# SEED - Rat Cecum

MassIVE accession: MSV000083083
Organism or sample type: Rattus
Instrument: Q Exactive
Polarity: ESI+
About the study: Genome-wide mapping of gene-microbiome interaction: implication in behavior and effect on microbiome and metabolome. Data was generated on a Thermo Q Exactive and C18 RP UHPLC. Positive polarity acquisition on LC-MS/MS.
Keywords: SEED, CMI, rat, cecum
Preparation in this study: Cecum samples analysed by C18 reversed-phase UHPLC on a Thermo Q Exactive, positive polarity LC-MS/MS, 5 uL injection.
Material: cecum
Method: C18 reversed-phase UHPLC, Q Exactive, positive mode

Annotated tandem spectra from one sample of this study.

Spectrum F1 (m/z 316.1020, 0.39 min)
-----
316.101 / 1000 precursor,
244.079 / 108,
226.069 / 121,
197.045 / 338 C9H9O5+,
196.061 / 394 C9H10NO4+,
182.045 / 247 C8H8NO4+,
179.034 / 928 C9H7O4+,
178.050 / 379 C9H8NO3+,
169.134 / 119,
167.034 / 317 C8H7O4+,
151.039 / 822 C8H7O3+,
150.055 / 347 C8H8NO2+,
147.112 / 111,
138.055 / 264 C7H8NO2+,
136.039 / 250 C7H6NO2+,
134.060 / 202 C8H8NO+,
130.086 / 109 C6H12NO2+,
129.102 / 579,
123.044 / 107 C7H7O2+,
121.028 / 856 C7H5O2+,
106.065 / 93 C7H8N+,
96.045 / 115 C5H6NO+,
86.097 / 245 C5H12N+,
85.029 / 249 C4H5O2+,
84.081 / 781 C5H10N+,
84.045 / 95 C4H6NO+,
70.065 / 548 C4H8N+,
60.045 / 269 C2H6NO+
-----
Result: Tentative composition C13H18NO8+.
Candidates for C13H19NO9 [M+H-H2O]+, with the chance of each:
5-N-Acetyl-9-O-acetyl-2-deoxy-2,3-didehydro-neuraminic acid, CC(=O)NC1C(O)C=C(C(=O)O)OC1C(O)C(O)COC(C)=O: 12%
something else: 88%

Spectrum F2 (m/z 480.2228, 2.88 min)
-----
209.081 / 1000 C11H13O4+,
181.086 / 299 C10H13O3+,
177.055 / 305 C10H9O3+,
153.091 / 122 C9H13O2+,
149.060 / 365 C9H9O2+,
121.065 / 137 C8H9O+,
93.033 / 107 C6H5O+,
86.097 / 106
-----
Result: Ion C24H34NO9+, likely [M+NH4]+ of C24H30O9; structure open.

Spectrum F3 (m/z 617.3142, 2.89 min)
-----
415.181 / 45 C17H27N4O8+,
344.146 / 182 C14H22N3O7+,
231.061 / 62 C8H11N2O6+,
143.082 / 120 C6H11N2O2+,
115.086 / 71 C5H11N2O+,
86.097 / 1000 C5H12N+,
70.065 / 47 C4H8N+
-----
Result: Ion C26H45N6O11+, likely [M+H]+ of C26H44N6O11; structure open.

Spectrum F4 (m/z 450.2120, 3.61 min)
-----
194.091 / 105,
193.086 / 1000 C11H13O3+,
165.091 / 89 C10H13O2+,
133.065 / 111 C9H9O+
-----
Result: Formula C23H28O8 ([M+NH4]+), rings plus double bonds: 10. No structure assigned.

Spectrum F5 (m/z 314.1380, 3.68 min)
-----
314.140 / 169 precursor,
295.207 / 62,
271.206 / 43,
211.148 / 59 C16H19+,
177.055 / 1000 C10H9O3+,
159.010 / 47,
158.007 / 97,
157.080 / 78,
156.077 / 158,
147.117 / 49 C11H15+,
145.028 / 279 C9H5O2+,
121.065 / 420 C8H9O+,
119.086 / 41 C9H11+,
108.044 / 56 C6H6NO+,
93.070 / 47 C7H9+,
85.065 / 92 C5H9O+
-----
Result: Composition C18H20NO4+; not identified further.
